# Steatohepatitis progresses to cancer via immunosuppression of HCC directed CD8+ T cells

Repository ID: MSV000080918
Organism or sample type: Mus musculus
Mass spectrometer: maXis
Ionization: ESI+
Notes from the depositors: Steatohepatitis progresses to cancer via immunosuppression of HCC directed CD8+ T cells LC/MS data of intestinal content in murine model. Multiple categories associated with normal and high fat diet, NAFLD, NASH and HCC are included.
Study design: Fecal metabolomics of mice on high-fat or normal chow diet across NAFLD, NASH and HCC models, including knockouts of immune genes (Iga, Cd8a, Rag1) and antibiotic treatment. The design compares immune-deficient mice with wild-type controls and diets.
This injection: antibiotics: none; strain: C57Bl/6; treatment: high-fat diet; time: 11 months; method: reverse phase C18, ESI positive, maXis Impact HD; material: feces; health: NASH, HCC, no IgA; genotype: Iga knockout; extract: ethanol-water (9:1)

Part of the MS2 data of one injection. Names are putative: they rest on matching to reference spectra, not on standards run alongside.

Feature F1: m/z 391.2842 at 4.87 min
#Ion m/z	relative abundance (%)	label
355.2612	100	C24H35O2+ (loss of 2 H2O)
373.2737	76	C24H37O3+ (loss of H2O)
389.2672	38
371.2578	36
353.2468	34
391.2850	24	C24H39O4+ precursor
213.1642	22
356.2651	20
157.1002	18	C12H13+
121.0980	16
372.2639	16
337.2513	14	C24H33O+ (loss of 3 H2O)
135.1168	13	C10H15+
81.0717	12
ID: Ion formula C24H39O4+; adduct and structure open. Class: Steroids and steroid derivatives. Estimated probability 1.00.

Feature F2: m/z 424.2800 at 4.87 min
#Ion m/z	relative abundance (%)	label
196.1326	100	C11H18NO2+
309.2155	60	C17H29N2O3+
168.1373	27	C10H18NO+
371.2568	26	C22H33N3O2+•
387.2507	23	C22H33N3O3+•
424.2770	23	C22H38N3O5+ precursor
353.2492	18
369.2361	17	C19H33N2O5+ (loss of C3H5N)
197.1424	16
389.2685	15
116.0660	12
351.2290	12	C22H29N3O+•
405.2654	11
370.2491	10	C22H32N3O2+ (loss of 3 H2O)
ID: Ion C22H38N3O5+, likely [M+H]+ of C22H37N3O5; structure open. Estimated probability 0.92.

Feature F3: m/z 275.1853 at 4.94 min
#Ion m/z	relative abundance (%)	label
229.1435	100	C12H21O4+ (loss of C2H6O)
147.1156	54	C11H15+
193.1213	45	C12H17O2+ (loss of C2H10O3)
257.1750	42	C14H25O4+ (loss of H2O)
211.1341	39
165.1265	36	C11H17O+
175.1108	26	C12H15O+
81.0676	16
230.1448	16
123.1128	14
223.1186	12
121.0995	12	C9H13+
260.1394	10
239.1636	9	C14H23O3+ (loss of 2 H2O)
ID: Ion C14H27O5+, likely [M+H]+ of C14H26O5; structure open. Estimated probability 0.96.
Ranked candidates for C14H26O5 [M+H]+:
- 12-ethoxy-3-hydroxy-12-oxododecanoic acid, CCOC(=O)CCCCCCCCC(O)CC(=O)O 21%
- CCOC(=O)CC(O)CCCCCCCCC(=O)O (in silico) 9%
- none of these 70%

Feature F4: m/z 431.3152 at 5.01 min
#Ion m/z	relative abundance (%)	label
413.3057	100	C27H41O3+ (loss of H2O)
431.3161	63	C27H43O4+ precursor
414.3085	35
213.1639	13	C16H21+
429.2807	12
201.1665	11
227.1787	10	C17H23+
145.0989	10
255.2132	8
159.1162	8	C12H15+
319.2298	8
107.0839	8	C8H11+
429.2478	7
199.1465	7	C15H19+
ID: Ion formula C27H43O4+; adduct and structure open. Estimated probability 0.99.

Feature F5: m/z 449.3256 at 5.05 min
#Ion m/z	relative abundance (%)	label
431.3117	100	C27H43O4+ (loss of H2O)
413.3021	82	C27H41O3+ (loss of 2 H2O)
159.1163	31	C12H15+
447.2446	31
432.3088	24
173.1295	21
414.3096	19	C27H42O3+•
447.3088	17
157.0992	15	C12H13+
121.0964	14
227.1823	14
181.1221	13	C11H17O2+
161.1280	13
355.2635	13	C24H35O2+ (loss of C3H10O3)
ID: Ion formula C27H45O5+; adduct and structure open. Estimated probability 1.00.

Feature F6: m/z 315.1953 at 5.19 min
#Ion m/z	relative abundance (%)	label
269.1901	100	C19H25O+ (loss of CH2O2)
251.1780	55	C19H23+ (loss of CH2O2 + H2O)
315.1956	55	C20H27O3+ precursor
270.1942	24
195.1161	24	C15H15+
175.1093	15	C12H15O+
129.0691	12	C10H9+
172.1312	12
297.1847	11	C20H25O2+ (loss of H2O)
298.1914	9
209.1317	9	C16H17+
95.0821	9
252.1813	8
142.1575	8
ID: Ion formula C20H27O3+; adduct and structure open. Class: Prenol lipids. Estimated probability 1.00.

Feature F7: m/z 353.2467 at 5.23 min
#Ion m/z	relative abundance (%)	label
353.2473	100	C24H33O2+ precursor
245.1524	29	C16H21O2+
335.2339	23	C24H31O+ (loss of H2O)
317.2255	20	C24H29+ (loss of 2 H2O)
253.1578	18	C18H21O+
271.1674	17	C18H23O2+ (loss of C6H10)
143.0849	17	C11H11+
209.1309	12	C16H17+
157.0997	12	C12H13+
297.1794	11
227.1444	11
145.0999	10	C11H13+
246.1598	10	C16H22O2+•
169.0975	9
ID: Ion formula C24H33O2+; adduct and structure open. Class: Steroids and steroid derivatives. May be an in-source fragment. Estimated probability 1.00.

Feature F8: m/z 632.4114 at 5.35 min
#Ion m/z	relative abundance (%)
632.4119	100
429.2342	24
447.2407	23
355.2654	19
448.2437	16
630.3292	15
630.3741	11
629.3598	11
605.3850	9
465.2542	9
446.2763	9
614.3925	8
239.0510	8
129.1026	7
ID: Not annotated.

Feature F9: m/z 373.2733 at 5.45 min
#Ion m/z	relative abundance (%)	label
355.2629	100	C24H35O2+ (loss of H2O)
373.2704	62	C24H37O3+ precursor
353.2454	42
371.2557	39
356.2714	32	C24H36O2+•
159.1149	17	C12H15+
95.0856	15	C7H11+
311.2050	11
252.1883	10
145.0979	9
183.1248	8
185.1308	8	C14H17+
245.1518	8	C16H21O2+
107.0816	8
ID: Ion formula C24H37O3+; adduct and structure open. Class: Steroids and steroid derivatives. Estimated probability 0.98.

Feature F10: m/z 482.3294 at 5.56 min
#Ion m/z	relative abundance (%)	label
464.3178	100	C27H46NO3S+ (loss of H2O)
482.3303	93	C27H48NO4S+ precursor
335.1897	81	C19H29NO2S+•
75.0236	70
353.1999	68	C19H31NO3S+•
446.3071	63	C27H44NO2S+ (loss of 2 H2O)
480.3139	52
92.0503	30
317.1782	23	C16H29O4S+
336.1952	20
428.2937	20	C27H42NOS+ (loss of 3 H2O)
434.3261	18
465.3216	16
337.2533	15	C21H37OS+
ID: Ion C27H48NO4S+, likely [M+H]+ of C27H47NO4S; structure open. Class: Steroids and steroid derivatives. Estimated probability 0.95.
Ranked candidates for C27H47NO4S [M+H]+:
- CSCCNC(=O)CCC(C)C1CCC2C3C(O)C(O)C4CC(O)CCC4(C)C3CCC12C 26%
- CSCCNC(=O)CCC(C)C1CCC2C3C(O)CC4CC(O)CCC4(C)C3CC(O)C12C 11%
- CSCCNC1CCC2(C)C(C1)CC(O)C1C2CC(O)C2(C)C(C(C)CCC(=O)O)CCC12 7%
- none of these 56%

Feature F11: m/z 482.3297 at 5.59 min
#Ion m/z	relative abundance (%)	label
464.3181	100	C27H46NO3S+ (loss of H2O)
482.3304	96	C27H48NO4S+ precursor
446.3099	66
335.1877	61	C19H29NO2S+•
353.2008	55	C19H31NO3S+•
75.0229	53
92.0507	31
465.3206	22
337.2523	20
317.1787	20
428.2966	20	C27H42NOS+ (loss of 3 H2O)
480.3215	18
354.2067	18
447.3176	12
ID: Ion C27H48NO4S+, likely [M+H]+ of C27H47NO4S; structure open. Class: Steroids and steroid derivatives. Estimated probability 0.93.
Ranked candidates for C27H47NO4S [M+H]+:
- CSCCNC(=O)CCC(C)C1CCC2C3C(O)C(O)C4CC(O)CCC4(C)C3CCC12C 26%
- CSCCNC(=O)CCC(C)C1CCC2C3C(O)CC4CC(O)CCC4(C)C3CC(O)C12C 11%
- CSCCNC1CCC2(C)C(C1)CC(O)C1C2CC(O)C2(C)C(C(C)CCC(=O)O)CCC12 7%
- none of these 56%

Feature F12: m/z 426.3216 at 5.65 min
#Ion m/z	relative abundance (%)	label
373.2728	100	C24H37O3+ (loss of 2 H2O + NH3)
355.2631	57	C24H35O2+ (loss of H9NO3)
426.3253	20
374.2765	19
371.2604	15
391.2835	14	C24H39O4+ (loss of H2O + NH3)
356.2656	11
119.0845	8	C9H11+
389.2645	8
424.3085	8
145.0992	7	C11H13+
410.2530	7
147.1158	6	C11H15+
247.1691	6
ID: Formula C24H40O5, ion [M+NH4]+. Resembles cholic acid (OC1CC2C(C(O)CC3CC(O)CCC32C)C2CCC(C(C)CCC(=O)O)C12C) but not peak for peak; possibly an isomer.

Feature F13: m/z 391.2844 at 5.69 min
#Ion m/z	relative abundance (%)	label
355.2631	100	C24H35O2+ (loss of 2 H2O)
373.2737	60	C24H37O3+ (loss of H2O)
356.2667	18
391.2837	15	C24H39O4+ precursor
374.2776	15
161.1305	10	C12H17+
147.1158	9	C11H15+
213.1630	8	C16H21+
207.1370	7	C13H19O2+
261.1841	6	C17H25O2+
133.0997	6	C10H13+
337.2561	5
145.0999	5	C11H13+
119.0842	5	C9H11+
ID: Ion formula C24H39O4+; adduct and structure open. Class: Steroids and steroid derivatives. Estimated probability 1.00.

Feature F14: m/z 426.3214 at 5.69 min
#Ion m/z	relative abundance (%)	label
355.2634	100	C24H35O2+ (loss of H9NO3)
373.2738	81	C24H37O3+ (loss of 2 H2O + NH3)
356.2654	28
426.3194	27	C24H44NO5+ precursor
374.2766	13
391.2849	9
411.2210	6
337.2521	6	C24H33O+ (loss of H11NO4)
213.1625	5	C16H21+
159.1158	5	C12H15+
245.1523	5
145.1009	5	C11H13+
227.1778	4	C17H23+
199.1466	4	C15H19+
ID: Neutral formula C24H40O5 ([M+NH4]+); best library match cholic acid, SMILES CC(CCC(=O)O)C1CCC2C3C(O)CC4CC(O)CCC4(C)C3CC(O)C12C.

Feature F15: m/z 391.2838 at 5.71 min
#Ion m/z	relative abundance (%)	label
355.2631	100	C24H35O2+ (loss of 2 H2O)
373.2740	42	C24H37O3+ (loss of H2O)
356.2666	19
391.2842	12	C24H39O4+ precursor
374.2776	11
213.1627	8	C16H21+
159.1157	7	C12H15+
207.1360	6	C13H19O2+
145.0997	6	C11H13+
147.1150	6	C11H15+
161.1324	6	C12H17+
133.0996	5	C10H13+
231.1733	5	C16H23O+
175.1479	4	C13H19+
ID: Ion formula C24H39O4+; adduct and structure open. Class: Steroids and steroid derivatives. Estimated probability 1.00.

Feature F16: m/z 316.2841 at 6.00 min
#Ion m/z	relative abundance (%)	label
280.2623	100	C18H34NO+ (loss of 2 H2O)
250.2509	51	C17H32N+ (loss of CH6O3)
281.2637	36
298.2732	27	C18H36NO2+ (loss of H2O)
95.0829	18
263.2333	16	C18H31O+ (loss of 2 H2O + NH3)
278.2488	14
123.1127	11
165.1610	11
248.2350	11	C17H30N+ (loss of CH8O3)
282.2723	10
299.2752	10
281.2036	10
175.1494	10
ID: Ion formula C18H38NO3+; adduct and structure open. Estimated probability 0.97.

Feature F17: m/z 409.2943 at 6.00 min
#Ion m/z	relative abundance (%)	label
355.2606	100	C24H35O2+ (loss of 3 H2O)
373.2731	80	C24H37O3+ (loss of 2 H2O)
407.2304	24
356.2656	22
374.2834	21
371.2574	21
353.2476	19
391.2828	16	C24H39O4+ (loss of H2O)
215.1788	15	C16H23+
119.0830	15
375.2813	14
235.1627	14
153.0891	12	C9H13O2+
193.1229	11
ID: Ion formula C24H41O5+; adduct and structure open. Estimated probability 0.99.

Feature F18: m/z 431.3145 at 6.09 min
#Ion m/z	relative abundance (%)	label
431.3143	100	C27H43O4+ precursor
413.3044	97	C27H41O3+ (loss of H2O)
137.0446	35
133.0630	23	C9H9O+
81.0671	21
414.3080	14
395.2950	11	C27H39O2+ (loss of 2 H2O)
187.1459	11	C14H19+
185.1345	10
429.2933	10
371.2607	9
189.1258	9	C13H17O+
331.2632	9	C22H35O2+
377.2283	9
ID: Ion formula C27H43O4+; adduct and structure open. Estimated probability 0.95.

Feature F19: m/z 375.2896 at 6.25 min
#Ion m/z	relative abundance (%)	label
357.2784	100	C24H37O2+ (loss of H2O)
339.2684	27	C24H35O+ (loss of 2 H2O)
375.2872	27	C24H39O3+ precursor
358.2845	18
135.1151	16	C10H15+
373.2813	15
355.2649	11
357.2372	10
195.1357	10	C12H19O2+
149.1325	9	C11H17+
223.1728	9
356.2699	8
213.1769	8
231.1759	8
ID: Ion formula C24H39O3+; adduct and structure open. Estimated probability 1.00.

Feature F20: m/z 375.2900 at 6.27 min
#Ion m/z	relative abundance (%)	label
357.2770	100	C24H37O2+ (loss of H2O)
375.2884	35	C24H39O3+ precursor
339.2675	30	C24H35O+ (loss of 2 H2O)
373.2715	29
358.2865	24	C24H38O2+•
355.2632	17
356.2657	14
247.1685	10	C16H23O2+
263.1948	10
249.1894	9
121.1010	8	C9H13+
113.0599	8	C6H9O2+
299.2019	8
369.7137	7
ID: Ion formula C24H39O3+; adduct and structure open. Estimated probability 0.99.

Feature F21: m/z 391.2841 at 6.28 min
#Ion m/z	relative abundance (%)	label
373.2735	100	C24H37O3+ (loss of H2O)
355.2629	66	C24H35O2+ (loss of 2 H2O)
309.2579	45	C23H33+ (loss of CH6O4)
391.2835	39	C24H39O4+ precursor
374.2762	19
356.2668	19
337.2523	14	C24H33O+ (loss of 3 H2O)
145.0992	13	C11H13+
310.2614	12
215.1786	6	C16H23+
213.1637	5	C16H21+
201.1624	5	C15H21+
147.1149	5
199.1452	4
ID: [M+H]+, C24H38O4, C12CCC(C(C)CCC(=O)O)C1(C)C(=O)CC1C2CCC2CC(O)CCC21C, 12-Ketolithocholic acid [level 2]

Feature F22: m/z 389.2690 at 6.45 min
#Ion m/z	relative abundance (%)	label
371.2576	100	C24H35O3+ (loss of H2O)
373.2739	38
325.2514	30	C23H33O+ (loss of CH2O2 + H2O)
355.2591	25
389.2703	24	C24H37O4+ precursor
372.2635	17
115.0845	14
147.1170	13	C11H15+
387.3244	12
353.2493	11
145.1025	9
161.1319	9	C12H17+
213.1620	8	C16H21+
327.2660	8	C23H35O+ (loss of CH2O3)
ID: Ion formula C24H37O4+; adduct and structure open. Class: Steroids and steroid derivatives. Estimated probability 1.00.

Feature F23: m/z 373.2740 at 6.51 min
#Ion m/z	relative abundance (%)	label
355.2630	100	C24H35O2+ (loss of H2O)
373.2725	53	C24H37O3+ precursor
356.2668	20
337.2491	16	C24H33O+ (loss of 2 H2O)
218.0908	12	C13H14O3+•
371.2847	12
247.1690	11	C16H23O2+
185.1308	10	C14H17+
362.7579	9
201.1640	8	C15H21+
338.2367	8
147.1158	8	C11H15+
131.0846	8	C10H11+
324.1764	7
ID: Ion formula C24H37O3+; adduct and structure open. Estimated probability 0.98.

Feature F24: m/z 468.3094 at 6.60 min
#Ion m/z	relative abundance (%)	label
184.0722	100	C5H15NO4P+
468.3078	48	C22H47NO7P+ precursor
285.2433	29	C20H31N+•
124.9960	12
106.0507	9
452.2350	6
286.2451	6
298.2434	5
445.7576	5
177.1307	5
365.2052	5	C17H34O6P+
466.2564	5
431.2824	5
466.3349	5
ID: Ion formula C22H47NO7P+; adduct and structure open. Class: Glycerophospholipids. Estimated probability 0.98.

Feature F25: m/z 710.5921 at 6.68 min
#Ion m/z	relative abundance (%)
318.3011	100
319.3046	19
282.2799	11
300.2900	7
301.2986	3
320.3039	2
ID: Unassigned.

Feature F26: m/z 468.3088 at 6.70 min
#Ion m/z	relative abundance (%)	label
468.3087	100	C22H47NO7P+ precursor
184.0727	90	C5H15NO4P+
104.1042	24
185.0764	8
86.0930	5
450.3008	5
124.9977	4
258.1104	3	C8H21NO6P+
285.2447	2
105.1069	2
451.3071	2
299.8014	2
415.3211	2
ID: Lipid LPC 14:0 (C22H46NO7P, [M+H]+), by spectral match. Compound class: lysophosphatidylcholine.

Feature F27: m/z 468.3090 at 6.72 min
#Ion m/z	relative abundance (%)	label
468.3081	100	C22H47NO7P+ precursor
184.0726	42	C5H15NO4P+
104.1049	14
124.9985	5	C2H6O4P+
450.2981	4	C22H45NO6P+ (loss of H2O)
185.0753	3
86.0928	2
415.3207	2
258.1128	2
285.2412	1
166.0625	1
416.3186	1
ID: Fragments are those of a lysophosphatidylcholine. Mass fits LPC 14:0, C22H46NO7P, as [M+H]+.

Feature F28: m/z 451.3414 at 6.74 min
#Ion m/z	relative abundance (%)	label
415.3204	100	C27H43O3+ (loss of 2 H2O)
416.3195	39
119.0805	13
189.1642	12
135.1147	11	C10H15+
311.2607	10
285.1423	10
449.2541	10
161.1286	8
417.3305	8
213.1606	8
149.1304	8	C11H17+
133.1025	8
303.1840	7
ID: Ion formula C27H47O5+; adduct and structure open. Estimated probability 0.95.

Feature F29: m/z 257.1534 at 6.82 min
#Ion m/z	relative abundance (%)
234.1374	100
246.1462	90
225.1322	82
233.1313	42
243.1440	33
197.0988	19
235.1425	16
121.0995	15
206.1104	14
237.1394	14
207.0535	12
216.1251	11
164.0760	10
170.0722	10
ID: Unknown.

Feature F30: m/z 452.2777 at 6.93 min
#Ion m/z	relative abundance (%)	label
311.2560	100	C19H35O3+
452.2762	83	C21H43NO7P+ precursor
434.2656	27	C21H41NO6P+ (loss of H2O)
312.2625	15
280.2616	12	C18H34NO+
104.1032	7
106.0619	5
312.1908	5	C13H31NO5P+
184.0703	5
237.2221	5
223.1433	4	C10H24O3P+
450.3014	4
286.7239	4
415.3223	4
ID: [M+H]+ of LPE 16:1, C21H42NO7P (rule-based lipid annotation).
